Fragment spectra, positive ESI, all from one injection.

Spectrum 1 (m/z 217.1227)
83.0493 (10, C5H7O+), 107.0856 (2), 109.0650 (3), 111.0442 (100, C6H7O2+), 119.0856 (5, C9H11+ (loss of C5H6O2)), 131.0856 (10, C10H11+ (loss of C4H6O2)), 133.0649 (5, C9H9O+ (loss of C5H8O)), 133.1013 (4, C10H13+ (loss of C4H4O2)), 135.0806 (3), 141.0698 (2), 142.0779 (7), 143.0856 (5, C11H11+ (loss of C3H6O2)), 145.1013 (4), 147.1170 (3), 156.0935 (18, C12H12+•), 157.0418 (8), 157.1014 (57, C12H13+ (loss of C2H4O2)), 159.0805 (6, C11H11O+ (loss of C3H6O)), 159.1168 (3), 161.0961 (4, C11H13O+ (loss of C3H4O)), 171.1170 (63, C13H15+ (loss of CH2O2)), 173.0964 (3), 173.1326 (9, C13H17+ (loss of CO2)), 175.1119 (16, C12H15O+ (loss of C2H2O)), 189.1275 (41, C13H17O+ (loss of CO)), 199.1119 (30, C14H15O+ (loss of H2O)), 202.0988 (4), 217.1227 (56, C14H17O2+ precursor)
What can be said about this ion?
Composition C14H17O2+; not identified further. Estimated probability 1.00. Eluted at 537 s.

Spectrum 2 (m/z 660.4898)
83.0495 (3), 85.0653 (2), 87.0443 (4, C4H7O2+), 93.0703 (2), 95.0492 (3), 97.0651 (6, C6H9O+), 99.0805 (7, C6H11O+), 101.0598 (13, C5H9O2+), 101.0959 (6, C6H13O+), 103.0390 (2), 103.0755 (53, C5H11O2+), 105.0700 (3), 109.0647 (4), 115.0756 (23, C6H11O2+), 117.0911 (100, C6H13O2+), 121.1007 (2), 131.0708 (7, C6H11O3+), 135.0799 (2), 140.1076 (5), 141.1101 (2), 145.0858 (3), 161.0816 (3), 161.1174 (25, C8H17O3+), 175.1331 (30, C9H19O3+), 219.1595 (16, C11H23O4+), 233.1749 (9, C12H25O4+), 277.2016 (5, C14H29O5+), 335.2443 (2)
Which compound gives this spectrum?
Ion C32H70NO12+, likely [M+NH4]+ of C32H66O12; structure open. Estimated probability 0.97. Eluted at 539 s.
Structure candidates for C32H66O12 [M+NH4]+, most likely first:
CC(O)COC(C)COC(C)COC(C)COC(C)COC(C)COC(C)COC(C)COC(C)COC(C)COCCO (in silico), p=8%
CC(CO)OCC(C)OCC(C)OCC(C)OCC(C)OCC(C)OCC(C)OCC(C)OCC(C)OCC(C)OCCO (in silico), p=6%
CCOCC(O)COC(C)COC(C)COC(C)COC(C)COC(C)COC(C)COC(C)COC(C)COC(C)CO, p=4%
not listed, p=82%

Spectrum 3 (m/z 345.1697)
81.0700 (16, C6H9+), 93.0700 (13, C7H9+), 95.0857 (18, C7H11+), 107.0856 (15, C8H11+), 109.0650 (16, C7H9O+), 119.0857 (16, C9H11+), 133.1013 (15, C10H13+), 135.0805 (14, C9H11O+), 143.0856 (14, C11H11+), 145.1012 (17, C11H13+), 157.1012 (20, C12H13+), 159.1169 (13, C12H15+), 161.0961 (14, C11H13O+), 173.0958 (14, C12H13O+), 183.1170 (16, C14H15+), 187.1118 (14, C13H15O+), 199.1122 (13, C14H15O+), 225.1278 (19, C16H17O+), 239.1433 (17, C17H19O+), 267.1389 (17, C18H19O2+ (loss of C2H6O3)), 285.1491 (18, C18H21O3+ (loss of C2H4O2)), 285.1851 (15), 299.1647 (20, C19H23O3+ (loss of CH2O2)), 299.2010 (24), 309.1854 (14), 327.1591 (34, C20H23O4+ (loss of H2O)), 327.1963 (31), 345.1685 (100, C20H25O5+ precursor)
Best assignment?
Composition C20H25O5+; not identified further. Estimated probability 0.99. Eluted at 541 s.

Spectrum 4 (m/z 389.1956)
81.0702 (9, C6H9+), 93.0701 (10, C7H9+), 95.0493 (7, C6H7O+), 95.0855 (9, C7H11+), 105.0699 (9, C8H9+), 107.0857 (10, C8H11+), 109.0651 (9, C7H9O+), 109.1015 (8, C8H13+), 119.0858 (12, C9H11+), 121.1012 (9, C9H13+), 123.0808 (8, C8H11O+), 133.1013 (10, C10H13+), 135.0807 (10, C9H11O+), 145.1012 (9, C11H13+), 147.0808 (8, C10H11O+), 149.0236 (100, C8H5O3+), 149.0966 (7, C10H13O+), 157.1012 (8, C12H13+), 159.1172 (9, C12H15+), 161.0965 (8, C11H13O+), 167.0341 (10, C8H7O4+), 171.1169 (8, C13H15+), 295.1693 (7, C20H23O2+ (loss of C2H6O4)), 299.1643 (7, C19H23O3+ (loss of C3H6O3)), 313.1798 (8, C20H25O3+ (loss of C2H4O3)), 327.1953 (7, C21H27O3+ (loss of CH2O3)), 355.1907 (9), 373.1995 (13)
What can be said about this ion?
Composition C22H29O6+; not identified further. Estimated probability 0.99. Eluted at 541 s.

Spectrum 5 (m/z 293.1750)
95.0856 (36, C7H11+), 105.0699 (24, C8H9+), 107.0856 (35, C8H11+), 109.0648 (25, C7H9O+), 109.1012 (28, C8H13+), 119.0856 (33, C9H11+), 121.1013 (27, C9H13+), 123.0805 (46, C8H11O+), 125.0963 (35, C8H13O+), 133.1013 (32, C10H13+), 145.1012 (32, C11H13+), 149.0963 (28, C10H13O+), 159.1169 (37, C12H15+), 161.1327 (24, C12H17+), 173.0963 (28, C12H13O+), 173.1328 (26), 175.1118 (24, C12H15O+), 187.1120 (28, C13H15O+), 187.1481 (29, C14H19+), 191.1070 (24, C12H15O2+), 201.1275 (24, C14H17O+ (loss of C3H8O3)), 215.1432 (30, C15H19O+ (loss of C2H6O3)), 229.1589 (31, C16H21O+ (loss of CH2O2 + H2O)), 233.1536 (44, C15H21O2+ (loss of C2H4O2)), 247.1694 (41, C16H23O2+ (loss of CH2O2)), 257.1538 (24, C17H21O2+ (loss of 2 H2O)), 275.1646 (66, C17H23O3+ (loss of H2O)), 293.1743 (100, C17H25O4+ precursor)
Identity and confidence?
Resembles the [M+H]+ spectrum of parthenolide (C=C1C(=O)OC2C1CCC(C)=CCCC1(C)OC21, m/z 249.1485); the precursor differs by +C2H4O. That gives C17H24O4 ([M+H]+). The scaffold is a hypothesis. Eluted at 541 s.

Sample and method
Source given for the study: environmental samples
MS platform: Q Exactive
Preparation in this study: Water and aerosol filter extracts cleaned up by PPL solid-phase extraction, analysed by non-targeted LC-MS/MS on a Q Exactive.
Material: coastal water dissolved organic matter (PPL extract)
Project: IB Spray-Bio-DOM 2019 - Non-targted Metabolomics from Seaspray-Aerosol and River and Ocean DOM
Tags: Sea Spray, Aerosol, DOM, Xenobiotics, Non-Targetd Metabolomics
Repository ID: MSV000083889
